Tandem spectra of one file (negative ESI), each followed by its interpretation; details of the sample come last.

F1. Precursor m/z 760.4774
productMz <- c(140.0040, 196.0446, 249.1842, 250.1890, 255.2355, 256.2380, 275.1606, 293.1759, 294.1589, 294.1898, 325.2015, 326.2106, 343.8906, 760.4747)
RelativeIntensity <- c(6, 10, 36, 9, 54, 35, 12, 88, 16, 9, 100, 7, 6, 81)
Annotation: Fragments: 325.2015 C18H29O5-, 293.1759 C17H25O4-, 249.1842 C16H25O2-. Ion C39H71NO11P-, likely [M-H]- of C39H72NO11P; structure open. Likely class: Glycerophospholipids. RT 2.8 min. CE 20.

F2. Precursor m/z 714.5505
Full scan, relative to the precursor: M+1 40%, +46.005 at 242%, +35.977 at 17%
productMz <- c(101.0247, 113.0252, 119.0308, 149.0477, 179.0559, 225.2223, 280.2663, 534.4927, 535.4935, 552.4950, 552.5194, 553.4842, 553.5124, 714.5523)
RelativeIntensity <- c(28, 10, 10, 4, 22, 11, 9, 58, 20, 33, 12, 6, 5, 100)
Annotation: Assigned ions: 552.4950 C34H66NO4-, 534.4927 C34H64NO3-. The ion is C40H76NO9-. RT 3.9 min. CE 20.

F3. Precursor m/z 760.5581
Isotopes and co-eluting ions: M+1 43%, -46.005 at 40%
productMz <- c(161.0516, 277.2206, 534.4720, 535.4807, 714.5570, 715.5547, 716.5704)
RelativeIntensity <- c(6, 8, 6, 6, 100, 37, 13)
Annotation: Fragments: 716.5704 C40H78NO9-, 714.5570 C40H76NO9-, 534.4720 C30H64NO6-. The ion is C41H78NO11-. RT 3.9 min. CE 20.

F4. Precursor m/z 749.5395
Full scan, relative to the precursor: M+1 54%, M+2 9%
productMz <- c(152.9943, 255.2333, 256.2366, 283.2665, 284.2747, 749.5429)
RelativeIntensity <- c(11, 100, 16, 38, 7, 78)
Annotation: Diagnostic: 283.2665 fatty acyl carboxylate 18:0, 255.2333 fatty acyl carboxylate 16:0, 152.9943 glycerophosphate minus water. PG 16:0_18:0, C40H79O10P, [M-H]- (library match). RT 4.3 min. CE 20.

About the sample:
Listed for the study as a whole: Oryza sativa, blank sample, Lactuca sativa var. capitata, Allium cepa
MS platform: Waters Xevo G2 Q-Tof
This injection: cultivar: Star ray; organism: Lactuca sativa var. capitata; tissue: leaf, stem; growth med: soil (promix and vermiculite)
Data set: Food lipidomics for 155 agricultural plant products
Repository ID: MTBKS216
